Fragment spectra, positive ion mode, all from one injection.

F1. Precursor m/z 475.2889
mz 110.0681 intens 4; mz 116.0684 intens 61; mz 117.0753 intens 6; mz 120.0799 intens 92 <C8H10N+>; mz 121.0830 intens 13; mz 133.0670 intens 4; mz 136.0715 intens 7 <C3H10N3O3+>; mz 156.1087 intens 4; mz 158.0811 intens 5 <C7H12NO3+>; mz 159.0819 intens 7; mz 184.0582 intens 5; mz 185.1647 intens 100 <C10H21N2O+>; mz 186.1710 intens 10; mz 188.1380 intens 4 <C8H18N3O2+>; mz 194.1185 intens 5 <C11H16NO2+>; mz 201.0996 intens 4; mz 203.1141 intens 4 <C7H15N4O3+>; mz 213.1610 intens 69; mz 214.1600 intens 7 <C15H20N+>; mz 215.1385 intens 6 <C10H19N2O3+>; mz 219.1482 intens 10 <C13H19N2O+>; mz 223.1253 intens 4; mz 229.1452 intens 8; mz 230.1412 intens 5; mz 231.1105 intens 5; mz 233.0372 intens 4; mz 263.1381 intens 61 <C14H19N2O3+>; mz 264.1322 intens 9 <C13H18N3O3+>; mz 288.1672 intens 5; mz 303.1573 intens 4; mz 311.0815 intens 4; mz 346.1526 intens 4; mz 372.1650 intens 5; mz 448.2242 intens 4; mz 458.2418 intens 6; mz 475.2865 intens 4 <precursor>
Result: Likely formula C25H38N4O5 ([M+H]+, ion C25H39N4O5+). Confidence 0.94. Retention time: 210 s.
Candidates for C25H38N4O5 [M+H]+, with the chance of each: CC(C)CC(N)C(=O)NC(C(=O)NC(Cc1ccccc1)C(=O)N1CCCC1C(=O)O)C(C)C (in silico), p=0.06 | CCC(C)C(N)C(=O)NC(C(=O)NC(Cc1ccccc1)C(=O)N1CCCC1C(=O)O)C(C)C (in silico), p=0.04 | other, p=0.90

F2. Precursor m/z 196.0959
mz 98.0608 intens 13 <C5H8NO+ loss of C5H6O2>; mz 107.0504 intens 12 <C7H7O+ loss of C3H7NO2>; mz 108.0522 intens 5; mz 108.0765 intens 6; mz 109.0625 intens 11; mz 117.0437 intens 7; mz 118.0591 intens 8; mz 119.0502 intens 56 <C8H7O+ loss of C2H7NO2>; mz 121.0287 intens 17 <C7H5O2+ loss of C3H9NO>; mz 121.0502 intens 5; mz 125.0653 intens 6; mz 135.0412 intens 5; mz 136.0401 intens 6 <C7H6NO2+ loss of C3H8O>; mz 136.0748 intens 71 <C8H10NO+ loss of C2H4O2>; mz 137.0598 intens 100 <C8H9O2+ loss of C2H5NO>; mz 138.0662 intens 5; mz 146.0189 intens 5; mz 147.0378 intens 7; mz 151.0854 intens 7; mz 152.0474 intens 6; mz 153.1086 intens 6
Result: Likely formula C10H13NO3 ([M+H]+, ion C10H14NO3+). Confidence 0.95. Retention time: 40 s.
Candidates for C10H13NO3 [M+H]+, with the chance of each: N-Acetyldopamine, CC(=O)NCCc1ccc(O)c(O)c1, p=0.15 | Tyrosine methyl ester, COC(=O)C(N)Cc1ccc(O)cc1, p=0.11 | other, p=0.74

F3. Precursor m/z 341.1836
mz 169.0761 intens 100 <C11H9N2+>; mz 170.0781 intens 12; mz 339.1795 intens 3; mz 341.1790 intens 28
Result: The ion is C20H25N2O3+. Confidence 0.92. Retention time: 239 s.

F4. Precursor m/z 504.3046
mz 98.0912 intens 3; mz 104.1015 intens 3; mz 113.1363 intens 3; mz 120.9611 intens 7; mz 145.9745 intens 4; mz 146.0011 intens 8 <C4H5NO3P+>; mz 164.0090 intens 6; mz 176.9961 intens 10; mz 183.0905 intens 4; mz 184.0763 intens 10 <C12H10NO+>; mz 190.9605 intens 4; mz 195.0013 intens 34 <C3H9NaO6P+>; mz 197.0040 intens 4; mz 263.0388 intens 4; mz 308.9280 intens 3; mz 313.2714 intens 7 <C19H37O3+>; mz 341.3035 intens 69 <C21H41O3+>; mz 342.2773 intens 7; mz 342.3112 intens 25; mz 363.2800 intens 5; mz 364.9840 intens 5; mz 381.2683 intens 4; mz 381.2967 intens 6 <C21H42NaO4+>; mz 431.0356 intens 4; mz 443.1327 intens 3; mz 443.2484 intens 20 <C21H41NaO6P+ loss of C2H7NO>; mz 444.2251 intens 6; mz 461.2610 intens 100 <C21H43NaO7P+ loss of C2H5N>; mz 462.2686 intens 21; mz 463.2689 intens 6
Result: The ion is C23H48NNaO7P+. Likely class: Glycerophospholipids. Confidence 0.99. Retention time: 382 s.

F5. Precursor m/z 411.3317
mz 95.0855 intens 7 <C7H11+>; mz 96.0837 intens 7; mz 107.0847 intens 6 <C8H11+>; mz 112.0864 intens 26 <C5H10N3+>; mz 114.1015 intens 11 <C5H12N3+>; mz 116.0705 intens 42 <C5H10NO2+>; mz 130.0955 intens 5 <C5H12N3O+>; mz 133.0969 intens 8 <C5H13N2O2+>; mz 141.0666 intens 7 <C6H9N2O2+>; mz 158.0385 intens 8; mz 158.0582 intens 7; mz 158.0925 intens 92 <C6H12N3O2+>; mz 175.1198 intens 66; mz 176.1128 intens 10; mz 177.1227 intens 7; mz 184.0751 intens 7 <C12H10NO+>; mz 185.0796 intens 6; mz 187.1178 intens 6 <C7H15N4O2+>; mz 213.0682 intens 7; mz 219.2148 intens 5 <C10H27N4O+>; mz 225.2491 intens 5; mz 237.2208 intens 5 <C16H29O+>; mz 247.0900 intens 6; mz 253.0909 intens 5; mz 266.1321 intens 11; mz 326.2330 intens 8; mz 351.3026 intens 10 <C21H39N2O2+ loss of CH4N2O>; mz 352.2859 intens 40 <C21H38NO3+ loss of CH5N3>; mz 353.2956 intens 9; mz 367.2097 intens 12; mz 393.3174 intens 10 <C22H41N4O2+ loss of H2O>; mz 394.2850 intens 11; mz 394.3156 intens 10; mz 395.3217 intens 6; mz 409.2537 intens 12; mz 411.3304 intens 100 <precursor>
Result: Likely formula C22H42N4O3 ([M+H]+, ion C22H43N4O3+). Likely class: Carboxylic acids and derivatives. Confidence 0.97. Retention time: 315 s.

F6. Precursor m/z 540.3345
mz 121.1001 intens 18 <C9H13+>; mz 126.0213 intens 18 <C2H8NO3S+>; mz 133.1007 intens 13 <C10H13+>; mz 135.1147 intens 14 <C10H15+>; mz 145.0994 intens 15 <C11H13+>; mz 147.1154 intens 21 <C11H15+>; mz 149.1320 intens 21 <C11H17+>; mz 159.1169 intens 24 <C12H15+>; mz 161.1327 intens 36 <C12H17+>; mz 163.1479 intens 14 <C12H19+>; mz 173.1319 intens 19 <C13H17+>; mz 175.1473 intens 35 <C13H19+>; mz 187.1472 intens 20 <C14H19+>; mz 189.1629 intens 30 <C14H21+>; mz 201.1634 intens 86 <C15H21+>; mz 203.1795 intens 16 <C15H23+>; mz 213.1628 intens 16 <C16H21+>; mz 215.1779 intens 40 <C16H23+>; mz 217.1582 intens 14 <C15H21O+>; mz 227.1783 intens 14 <C17H23+>; mz 241.1948 intens 14 <C18H25+>; mz 250.1094 intens 13; mz 253.1950 intens 17; mz 255.2093 intens 24 <C19H27+>; mz 269.2269 intens 13; mz 283.2411 intens 21 <C21H31+>; mz 323.2729 intens 18; mz 342.1694 intens 13 <C17H28NO4S+>; mz 351.3022 intens 30 <C26H39+>; mz 354.1723 intens 13 <C18H28NO4S+>; mz 379.2975 intens 82; mz 380.3007 intens 27; mz 381.3056 intens 13; mz 504.3138 intens 100 <C29H46NO4S+ loss of 2 H2O>; mz 505.3158 intens 30; mz 506.3257 intens 33
Result: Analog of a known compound (CC(CC(=O)NCCS(=O)(=O)O)C1CCC2C3C(O)CC4CC(O)CCC4(C)C3CCC12C); mass difference +54.0470, +C4H6. That gives C29H49NO6S ([M+H]+). The link is tentative. Retention time: 320 s.

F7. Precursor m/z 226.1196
mz 98.9843 intens 18 <H4O4P+>; mz 124.9992 intens 78 <C2H6O4P+>; mz 125.0706 intens 4; mz 143.0094 intens 3; mz 184.0725 intens 100 <C5H15NO4P+ loss of C3H6>; mz 185.0773 intens 6; mz 209.1272 intens 10
Result: The ion is C8H21NO4P+. Confidence 0.93. Retention time: 19 s.

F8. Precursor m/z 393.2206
mz 112.0410 intens 5; mz 116.0651 intens 5; mz 128.1082 intens 7 <C7H14NO+>; mz 144.1039 intens 6; mz 150.0890 intens 33; mz 151.0950 intens 5; mz 156.0671 intens 5; mz 159.0893 intens 5; mz 164.1074 intens 24 <C10H14NO+>; mz 168.1011 intens 5 <C9H14NO2+>; mz 180.1073 intens 5; mz 182.1183 intens 10 <C10H16NO2+>; mz 194.1187 intens 13 <C11H16NO2+>; mz 196.1022 intens 9; mz 196.1361 intens 10; mz 198.1098 intens 27 <C10H16NO3+>; mz 199.1162 intens 5; mz 210.1129 intens 12 <C11H16NO3+>; mz 212.1282 intens 29 <C11H18NO3+>; mz 213.1241 intens 7 <C10H17N2O3+>; mz 216.1233 intens 64 <C10H18NO4+>; mz 217.1189 intens 13 <C9H17N2O4+>; mz 230.1380 intens 94 <C11H20NO4+>; mz 231.1451 intens 14; mz 240.1247 intens 7; mz 241.1613 intens 5; mz 258.1395 intens 6; mz 263.1696 intens 9; mz 307.1678 intens 15; mz 309.1772 intens 100; mz 310.1821 intens 11; mz 339.1958 intens 20; mz 355.1869 intens 8; mz 357.1640 intens 6; mz 357.1973 intens 15 <C17H29N2O6+ loss of 2 H2O>; mz 358.2032 intens 5
Result: Likely formula C17H32N2O8 ([M+H]+, ion C17H33N2O8+). Likely class: Carboxylic acids and derivatives. Confidence 0.93. Retention time: 68 s.

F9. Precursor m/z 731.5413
mz 184.0738 intens 20; mz 335.2222 intens 3; mz 377.2630 intens 100 <C21H38NaO4+>; mz 378.2678 intens 21; mz 379.2682 intens 5
Result: The ion is C42H76NaO8+. Confidence 0.94. Retention time: 404 s.

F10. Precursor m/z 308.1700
mz 97.0290 intens 15 <C5H5O2+>; mz 98.0629 intens 7; mz 98.0961 intens 8 <C6H12N+>; mz 102.0489 intens 7; mz 110.0593 intens 7 <C6H8NO+>; mz 120.0827 intens 7; mz 127.0386 intens 6 <C6H7O3+>; mz 128.1092 intens 13; mz 143.0549 intens 14; mz 144.0690 intens 8; mz 146.0910 intens 7; mz 146.1182 intens 13 <C7H16NO2+>; mz 161.0672 intens 21; mz 164.1069 intens 7 <C10H14NO+>; mz 165.0919 intens 8 <C10H13O2+>; mz 168.0658 intens 7 <C8H10NO3+>; mz 168.1042 intens 19; mz 170.0908 intens 7; mz 180.0561 intens 8; mz 182.1161 intens 8 <C10H16NO2+>; mz 187.0957 intens 7 <C9H15O4+>; mz 194.0995 intens 8; mz 194.1197 intens 20; mz 212.1260 intens 52 <C11H18NO3+ loss of C2H8O4>; mz 213.1327 intens 6; mz 216.0811 intens 7; mz 224.1224 intens 36; mz 230.0975 intens 10; mz 230.1389 intens 96 <C11H20NO4+ loss of C2H6O3>; mz 231.1405 intens 13; mz 272.0784 intens 8; mz 272.1505 intens 100 <C13H22NO5+ loss of 2 H2O>; mz 273.1497 intens 21; mz 290.1564 intens 34 <C13H24NO6+ loss of H2O>; mz 291.1380 intens 6; mz 291.1651 intens 11
Result: Likely formula C13H25NO7 ([M+H]+, ion C13H26NO7+). Confidence 0.94. Retention time: 56 s.

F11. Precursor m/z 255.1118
mz 167.0345 intens 3; mz 167.0597 intens 25 <C11H7N2+ loss of C4H8O2>; mz 167.0908 intens 3; mz 185.0718 intens 100 <C11H9N2O+ loss of C4H6O>; mz 186.0747 intens 14; mz 213.0236 intens 5; mz 213.0659 intens 29 <C12H9N2O2+ loss of C3H6>; mz 214.0736 intens 10
Result: Likely formula C15H14N2O2 ([M+H]+, ion C15H15N2O2+). Confidence 0.97. Retention time: 249 s.
Candidates for C15H14N2O2 [M+H]+, with the chance of each: propyl 9H-pyrido[3,4-b]indole-3-carboxylate, CCCOC(=O)c1cc2c(cn1)[nH]c1ccccc12, p=0.30 | propan-2-yl 9H-pyrido[3,4-b]indole-3-carboxylate, CC(C)OC(=O)c1cc2c(cn1)[nH]c1ccccc12, p=0.17 | propyl 9H-pyrido[3,4-b]indole-4-carboxylate, CCCOC(=O)c1cncc2[nH]c3ccccc3c12, p=0.04 | propyl 9H-pyrido[3,4-b]indole-1-carboxylate, CCCOC(=O)c1nccc2c1[nH]c1ccccc12, p=0.03 | other, p=0.46

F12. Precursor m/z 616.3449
mz 188.0910 intens 11 <C8H14NO4+>; mz 220.0360 intens 16 <C7H11NO5P+>; mz 239.2392 intens 5; mz 257.2467 intens 4 <C16H33O2+>; mz 268.0584 intens 4; mz 313.2726 intens 100 <C19H37O3+>; mz 314.2728 intens 20
Result: The ion is C27H55NO12P+. Likely class: Glycerophospholipids. Confidence 0.96. Retention time: 336 s.

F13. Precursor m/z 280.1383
mz 97.0256 intens 4; mz 102.0911 intens 5 <C5H12NO+>; mz 112.0395 intens 7 <C5H6NO2+>; mz 118.0873 intens 4 <C5H12NO2+>; mz 127.0403 intens 4; mz 130.0843 intens 6 <C6H12NO2+>; mz 143.0580 intens 8; mz 150.0907 intens 4; mz 152.0746 intens 3; mz 154.0844 intens 6 <C8H12NO2+>; mz 156.0991 intens 5; mz 161.0662 intens 8; mz 180.1024 intens 7 <C10H14NO2+>; mz 196.0951 intens 9 <C10H14NO3+ loss of CH8O4>; mz 198.1116 intens 30 <C10H16NO3+ loss of CH6O4>; mz 199.1131 intens 5; mz 200.0861 intens 3; mz 202.0707 intens 4; mz 216.1230 intens 100 <C10H18NO4+ loss of CH2O2 + H2O>; mz 217.1270 intens 11; mz 221.0135 intens 4; mz 244.1178 intens 38 <C11H18NO5+ loss of 2 H2O>; mz 245.1210 intens 5; mz 246.1111 intens 3; mz 262.1272 intens 29 <C11H20NO6+ loss of H2O>
Result: Likely formula C11H21NO7 ([M+H]+, ion C11H22NO7+). Likely class: Carboxylic acids and derivatives. Confidence 0.97. Retention time: 20 s.
Candidates for C11H21NO7 [M+H]+, with the chance of each: CC(C)C(NCC(=O)C(O)C(O)C(O)CO)C(=O)O, p=0.22 | N-(1-Deoxy-1-fructosyl)valine, CC(C)C(NCC1(O)OC(CO)C(O)C1O)C(=O)O, p=0.20 | N-(1-deoxy-fructopyranos-1-yl)-valine betaine, CC(C)C(NCC1(O)OCC(O)C(O)C1O)C(=O)O, p=0.19 | CC(C)C(NC(C=O)C(O)C(O)C(O)CO)C(=O)O, p=0.08 | other, p=0.31

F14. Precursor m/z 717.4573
mz 116.0695 intens 11 <C5H10NO2+>; mz 136.0746 intens 11 <C8H10NO+>; mz 185.1647 intens 12 <C10H21N2O+>; mz 199.1806 intens 31 <C11H23N2O+>; mz 200.1856 intens 5; mz 213.1611 intens 12; mz 227.1749 intens 100 <C12H23N2O2+>; mz 228.1735 intens 11 <C16H22N+>; mz 235.1441 intens 11 <C13H19N2O2+>; mz 262.1146 intens 3; mz 263.1387 intens 12 <C14H19N2O3+>; mz 264.1439 intens 3; mz 277.1561 intens 7; mz 279.1343 intens 23; mz 280.1409 intens 3; mz 295.2361 intens 4; mz 326.2418 intens 11; mz 340.1888 intens 3; mz 340.2570 intens 57; mz 341.2550 intens 11; mz 345.2158 intens 5; mz 376.2199 intens 17; mz 390.2339 intens 10; mz 411.3359 intens 7; mz 439.3242 intens 16; mz 440.3311 intens 4; mz 458.2999 intens 4; mz 461.3139 intens 5; mz 475.3240 intens 3; mz 489.3068 intens 13; mz 490.3142 intens 3; mz 574.3972 intens 4; mz 602.3782 intens 5 <C33H52N3O7+>; mz 603.3975 intens 3
Result: Likely formula C37H60N6O8 ([M+H]+, ion C37H61N6O8+). Likely class: Carboxylic acids and derivatives. Confidence 0.98. Retention time: 227 s.

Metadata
Source given for the study: animalia
Instrument: maXis
Preparation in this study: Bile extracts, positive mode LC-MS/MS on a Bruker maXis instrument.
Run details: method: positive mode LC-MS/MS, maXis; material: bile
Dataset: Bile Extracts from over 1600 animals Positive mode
Keywords: Bile Acids, Animals, Bile Salts
MassIVE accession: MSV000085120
